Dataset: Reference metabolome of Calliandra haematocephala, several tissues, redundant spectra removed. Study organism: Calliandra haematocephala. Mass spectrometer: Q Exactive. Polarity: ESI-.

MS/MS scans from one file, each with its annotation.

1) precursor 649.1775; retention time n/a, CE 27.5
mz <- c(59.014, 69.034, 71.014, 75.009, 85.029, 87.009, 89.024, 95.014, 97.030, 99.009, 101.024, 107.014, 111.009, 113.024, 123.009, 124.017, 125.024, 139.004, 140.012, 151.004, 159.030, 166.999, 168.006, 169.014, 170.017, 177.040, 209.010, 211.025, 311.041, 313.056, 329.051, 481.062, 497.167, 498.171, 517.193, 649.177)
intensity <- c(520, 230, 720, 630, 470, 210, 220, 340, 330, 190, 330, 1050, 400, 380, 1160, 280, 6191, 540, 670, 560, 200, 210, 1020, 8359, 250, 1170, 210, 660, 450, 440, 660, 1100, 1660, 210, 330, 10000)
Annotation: Ion C30H33O16-, likely [M-H]- of C30H34O16; structure open. Confidence 0.99.
Peak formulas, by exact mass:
  59.014: C2H3O2-
  71.014: C3H3O2-
  75.009: C2H3O3-
  85.029: C4H5O2-
  95.014: C5H3O2-
  111.009: C5H3O3-
  113.024: C5H5O3-
  125.024: C6H5O3-
  168.006: C7H4O5-•
  169.014: C7H5O5-
  177.040: C6H9O6-
  211.025: C9H7O6-
  311.041: C13H11O9-
  313.056: C13H13O9-
  329.051: C13H13O10-
  481.062: C20H17O14- (loss of C10H16O2)
  497.167: C23H29O12- (loss of C7H4O4)
  649.177: C30H33O16- precursor

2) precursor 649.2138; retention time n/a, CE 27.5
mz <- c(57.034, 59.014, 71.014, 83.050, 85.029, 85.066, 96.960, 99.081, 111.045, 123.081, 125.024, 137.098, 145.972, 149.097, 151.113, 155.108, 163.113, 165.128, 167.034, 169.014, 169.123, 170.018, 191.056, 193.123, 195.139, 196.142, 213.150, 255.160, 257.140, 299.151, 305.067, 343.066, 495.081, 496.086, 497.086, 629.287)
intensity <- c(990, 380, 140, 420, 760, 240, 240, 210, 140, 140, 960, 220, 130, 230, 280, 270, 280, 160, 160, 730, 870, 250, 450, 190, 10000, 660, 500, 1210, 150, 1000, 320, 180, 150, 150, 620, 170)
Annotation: Tentative composition C31H37O15-. Confidence 0.59.
Peak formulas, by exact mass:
  57.034: C3H5O-
  83.050: C5H7O-
  85.029: C4H5O2-
  125.024: C6H5O3-
  169.014: C7H5O5-
  169.123: C10H17O2-
  191.056: C7H11O6-
  195.139: C12H19O2-
  213.150: C12H21O3-
  255.160: C14H23O4-
  299.151: C15H23O6-

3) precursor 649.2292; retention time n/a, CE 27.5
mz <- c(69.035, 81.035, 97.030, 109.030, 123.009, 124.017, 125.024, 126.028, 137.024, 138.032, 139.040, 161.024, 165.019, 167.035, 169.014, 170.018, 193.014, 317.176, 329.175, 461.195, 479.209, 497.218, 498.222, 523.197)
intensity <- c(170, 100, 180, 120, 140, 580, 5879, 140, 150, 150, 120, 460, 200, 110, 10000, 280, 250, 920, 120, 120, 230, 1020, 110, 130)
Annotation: Ion C35H37O12-, likely [M-H]- of C35H38O12; structure open. Confidence 1.00.
Peak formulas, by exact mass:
  125.024: C6H5O3-
  161.024: C9H5O3-
  169.014: C7H5O5-
  317.176: C19H25O4-
  497.218: C28H33O8- (loss of C7H4O4)

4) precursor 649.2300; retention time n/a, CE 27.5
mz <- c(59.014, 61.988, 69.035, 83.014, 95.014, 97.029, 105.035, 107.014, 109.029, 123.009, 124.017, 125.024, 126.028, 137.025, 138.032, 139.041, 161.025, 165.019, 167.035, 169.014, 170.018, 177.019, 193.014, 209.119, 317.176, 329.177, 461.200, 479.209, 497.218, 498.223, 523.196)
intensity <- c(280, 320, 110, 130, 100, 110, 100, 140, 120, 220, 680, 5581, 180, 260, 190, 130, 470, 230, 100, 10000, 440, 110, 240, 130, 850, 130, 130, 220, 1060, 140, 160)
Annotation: Ion C35H37O12-, likely [M-H]- of C35H38O12; structure open. Confidence 1.00.
Peak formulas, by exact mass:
  125.024: C6H5O3-
  161.025: C9H5O3-
  169.014: C7H5O5-
  317.176: C19H25O4-
  497.218: C28H33O8- (loss of C7H4O4)

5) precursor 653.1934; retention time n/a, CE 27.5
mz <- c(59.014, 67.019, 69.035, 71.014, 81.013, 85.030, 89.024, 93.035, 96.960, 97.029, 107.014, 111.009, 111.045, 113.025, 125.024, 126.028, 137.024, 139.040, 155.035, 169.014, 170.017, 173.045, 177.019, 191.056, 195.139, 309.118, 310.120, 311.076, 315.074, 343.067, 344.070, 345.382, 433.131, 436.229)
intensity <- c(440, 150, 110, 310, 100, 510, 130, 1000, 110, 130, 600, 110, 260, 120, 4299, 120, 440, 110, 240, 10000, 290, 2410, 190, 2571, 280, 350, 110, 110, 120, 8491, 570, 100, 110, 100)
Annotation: Tentative composition C26H37O19-. Confidence 0.61.
Peak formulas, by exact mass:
  59.014: C2H3O2-
  85.030: C4H5O2-
  93.035: C6H5O-
  125.024: C6H5O3-
  137.024: C7H5O3-
  169.014: C7H5O5-
  173.045: C7H9O5-
  191.056: C7H11O6-
  343.067: C14H15O10-

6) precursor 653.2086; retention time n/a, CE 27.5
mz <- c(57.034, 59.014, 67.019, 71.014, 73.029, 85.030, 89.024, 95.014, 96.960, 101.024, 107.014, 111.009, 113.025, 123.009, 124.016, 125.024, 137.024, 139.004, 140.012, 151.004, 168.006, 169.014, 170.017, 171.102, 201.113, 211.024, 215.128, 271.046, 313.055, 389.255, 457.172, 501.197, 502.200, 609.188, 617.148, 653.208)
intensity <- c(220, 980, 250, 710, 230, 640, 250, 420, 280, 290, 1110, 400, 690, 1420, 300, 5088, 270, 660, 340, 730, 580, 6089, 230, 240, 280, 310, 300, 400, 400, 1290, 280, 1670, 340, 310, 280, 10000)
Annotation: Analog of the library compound (CCCCC(OC1OC(COC(=O)c2cc(O)c(O)c(O)c2)C(OC(=O)c2cc(O)c(O)c(O)c2)C(O)C1O)C(C)CC(=O)O); mass difference +14.0157, +CH2. That gives C30H38O16 ([M-H]-). Treat the relationship as a lead only.
Peak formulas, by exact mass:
  59.014: C2H3O2-
  73.029: C3H5O2-
  89.024: C3H5O3-
  95.014: C5H3O2-
  101.024: C4H5O3-
  113.025: C5H5O3-
  125.024: C6H5O3-
  137.024: C7H5O3-
  169.014: C7H5O5-
  211.024: C9H7O6-
  271.046: C11H11O8-
  501.197: C23H33O12- (loss of C7H4O4)
  653.208: C30H37O16- precursor

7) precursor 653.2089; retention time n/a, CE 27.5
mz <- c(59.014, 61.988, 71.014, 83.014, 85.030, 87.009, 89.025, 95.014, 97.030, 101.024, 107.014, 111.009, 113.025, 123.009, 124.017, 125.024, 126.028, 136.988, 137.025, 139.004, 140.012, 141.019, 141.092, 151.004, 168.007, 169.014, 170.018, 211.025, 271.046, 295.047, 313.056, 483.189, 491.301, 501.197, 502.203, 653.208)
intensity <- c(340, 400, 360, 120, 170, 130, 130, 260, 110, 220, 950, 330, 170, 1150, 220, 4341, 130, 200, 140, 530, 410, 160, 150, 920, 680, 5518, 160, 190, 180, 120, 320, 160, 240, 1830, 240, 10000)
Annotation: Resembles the [M-H]- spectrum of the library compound (CCCCC(OC1OC(COC(=O)c2cc(O)c(O)c(O)c2)C(OC(=O)c2cc(O)c(O)c(O)c2)C(O)C1O)C(C)CC(=O)O, m/z 639.1931); the precursor differs by +CH2. Likely C30H38O16, observed as [M-H]-. Likely change: one more CH2 (methylated form or homolog). The link is tentative.
Peak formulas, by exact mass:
  59.014: C2H3O2-
  89.025: C3H5O3-
  95.014: C5H3O2-
  101.024: C4H5O3-
  113.025: C5H5O3-
  125.024: C6H5O3-
  137.025: C7H5O3-
  168.007: C7H4O5-•
  169.014: C7H5O5-
  211.025: C9H7O6-
  271.046: C11H11O8-
  313.056: C13H13O9-
  483.189: C23H31O11- (loss of C7H6O5)
  501.197: C23H33O12- (loss of C7H4O4)
  653.208: C30H37O16- precursor

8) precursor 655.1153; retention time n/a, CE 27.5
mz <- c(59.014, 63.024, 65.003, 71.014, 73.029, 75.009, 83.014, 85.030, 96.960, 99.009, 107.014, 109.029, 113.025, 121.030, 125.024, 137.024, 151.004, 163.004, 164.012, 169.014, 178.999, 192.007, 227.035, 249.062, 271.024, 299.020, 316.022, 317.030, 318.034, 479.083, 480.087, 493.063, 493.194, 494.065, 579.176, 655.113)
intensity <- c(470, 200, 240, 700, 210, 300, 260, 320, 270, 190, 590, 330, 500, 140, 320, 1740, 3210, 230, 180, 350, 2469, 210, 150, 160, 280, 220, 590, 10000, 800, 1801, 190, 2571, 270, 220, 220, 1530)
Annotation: Ion C27H27O19-, likely [M-H]- of C27H28O19; structure open. Likely class: Flavonoids. Confidence 0.99.
Peak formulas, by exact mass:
  59.014: C2H3O2-
  71.014: C3H3O2-
  113.025: C5H5O3-
  137.024: C7H5O3-
  317.030: C15H9O8-
  479.083: C21H19O13- (loss of C6H8O6)
  493.063: C21H17O14- (loss of C6H10O5)
  655.113: C27H27O19- precursor

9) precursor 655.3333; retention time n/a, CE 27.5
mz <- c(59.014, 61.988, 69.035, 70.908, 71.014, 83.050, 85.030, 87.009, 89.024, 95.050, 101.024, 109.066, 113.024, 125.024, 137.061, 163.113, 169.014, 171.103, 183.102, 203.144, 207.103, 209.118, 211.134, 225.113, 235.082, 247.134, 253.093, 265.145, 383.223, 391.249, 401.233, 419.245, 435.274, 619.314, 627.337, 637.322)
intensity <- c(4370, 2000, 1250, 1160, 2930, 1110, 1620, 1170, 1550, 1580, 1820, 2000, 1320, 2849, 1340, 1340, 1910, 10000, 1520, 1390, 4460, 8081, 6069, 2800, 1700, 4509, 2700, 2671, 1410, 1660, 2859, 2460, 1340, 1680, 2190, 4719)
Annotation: Tentative composition C33H51O13-. Confidence 0.81.
Peak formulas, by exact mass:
  59.014: C2H3O2-
  69.035: C4H5O-
  71.014: C3H3O2-
  83.050: C5H7O-
  85.030: C4H5O2-
  87.009: C3H3O3-
  89.024: C3H5O3-
  95.050: C6H7O-
  101.024: C4H5O3-
  109.066: C7H9O-
  113.024: C5H5O3-
  125.024: C6H5O3-
  137.061: C8H9O2-
  163.113: C11H15O-
  169.014: C7H5O5-
  171.103: C9H15O3-
  183.102: C10H15O3-
  203.144: C14H19O-
  207.103: C12H15O3-
  209.118: C12H17O3-
  211.134: C12H19O3-
  225.113: C12H17O4-
  235.082: C9H15O7-
  247.134: C15H19O3-
  253.093: C9H17O8-
  265.145: C15H21O4-
  383.223: C24H31O4-
  391.249: C23H35O5-
  401.233: C24H33O5-
  419.245: C24H35O6-
  619.314: C33H47O11- (loss of 2 H2O)
  637.322: C33H49O12- (loss of H2O)

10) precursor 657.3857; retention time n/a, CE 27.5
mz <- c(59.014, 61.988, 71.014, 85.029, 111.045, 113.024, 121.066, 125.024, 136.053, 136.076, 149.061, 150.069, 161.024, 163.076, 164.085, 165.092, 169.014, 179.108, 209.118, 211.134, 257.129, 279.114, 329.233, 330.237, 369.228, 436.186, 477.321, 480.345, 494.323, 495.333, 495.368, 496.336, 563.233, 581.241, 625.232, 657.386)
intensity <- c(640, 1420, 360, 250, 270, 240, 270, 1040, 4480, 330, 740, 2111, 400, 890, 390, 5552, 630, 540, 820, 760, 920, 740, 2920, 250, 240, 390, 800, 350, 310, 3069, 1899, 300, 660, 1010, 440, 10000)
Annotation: Composition C34H57O12-; not identified further. Confidence 0.93.
Peak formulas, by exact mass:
  59.014: C2H3O2-
  71.014: C3H3O2-
  85.029: C4H5O2-
  111.045: C6H7O2-
  113.024: C5H5O3-
  121.066: C8H9O-
  125.024: C6H5O3-
  136.053: C8H8O2-•
  149.061: C9H9O2-
  150.069: C9H10O2-•
  161.024: C9H5O3-
  163.076: C10H11O2-
  165.092: C10H13O2-
  169.014: C7H5O5-
  179.108: C11H15O2-
  209.118: C12H17O3-
  211.134: C12H19O3-
  329.233: C18H33O5-
  369.228: C20H33O6-
  495.333: C28H47O7- (loss of C6H10O5)
  495.368: C29H51O6- (loss of C5H6O6)
  657.386: C34H57O12- precursor

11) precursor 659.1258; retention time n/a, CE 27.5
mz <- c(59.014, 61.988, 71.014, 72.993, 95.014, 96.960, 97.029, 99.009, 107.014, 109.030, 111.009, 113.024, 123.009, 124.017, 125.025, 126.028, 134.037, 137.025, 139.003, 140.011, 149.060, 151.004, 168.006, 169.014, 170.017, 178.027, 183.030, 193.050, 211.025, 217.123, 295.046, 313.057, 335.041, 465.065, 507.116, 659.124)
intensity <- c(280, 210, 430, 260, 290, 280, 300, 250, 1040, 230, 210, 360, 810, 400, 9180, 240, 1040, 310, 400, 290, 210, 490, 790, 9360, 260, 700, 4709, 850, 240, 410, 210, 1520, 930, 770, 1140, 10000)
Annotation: Ion C30H27O17-, likely [M-H]- of C30H28O17; structure open. Confidence 0.97.
Peak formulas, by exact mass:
  71.014: C3H3O2-
  125.025: C6H5O3-
  134.037: C8H6O2-•
  169.014: C7H5O5-
  183.030: C8H7O5-
  193.050: C10H9O4-
  217.123: C14H17O2-
  313.057: C13H13O9-
  335.041: C15H11O9-
  507.116: C23H23O13- (loss of C7H4O4)
  659.124: C30H27O17- precursor

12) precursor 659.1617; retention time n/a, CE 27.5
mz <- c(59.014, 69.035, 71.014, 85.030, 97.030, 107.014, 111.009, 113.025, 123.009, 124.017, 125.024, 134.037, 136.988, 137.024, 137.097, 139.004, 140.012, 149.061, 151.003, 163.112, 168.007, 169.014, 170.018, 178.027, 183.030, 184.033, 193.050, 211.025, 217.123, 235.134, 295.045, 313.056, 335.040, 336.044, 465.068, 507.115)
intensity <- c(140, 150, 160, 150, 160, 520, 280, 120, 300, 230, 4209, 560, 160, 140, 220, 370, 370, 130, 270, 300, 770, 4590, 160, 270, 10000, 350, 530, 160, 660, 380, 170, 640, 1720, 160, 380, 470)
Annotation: Ion C31H31O16-, likely [M-H]- of C31H32O16; structure open. Confidence 0.81.
Peak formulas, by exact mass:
  125.024: C6H5O3-
  169.014: C7H5O5-
  183.030: C8H7O5-
  193.050: C10H9O4-
  217.123: C14H17O2-
  313.056: C13H13O9-
  335.040: C15H11O9-
  507.115: C23H23O13- (loss of C8H8O3)
Structure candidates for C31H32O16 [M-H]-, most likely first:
  0.10 Punicatannin C, COc1cc(C2Oc3c(OC)cc(C(=O)OCC4OC(OC(=O)c5cc(O)c(O)c(O)c5)C(O)C(O)C4O)cc3C2CO)ccc1O
  0.90 something else
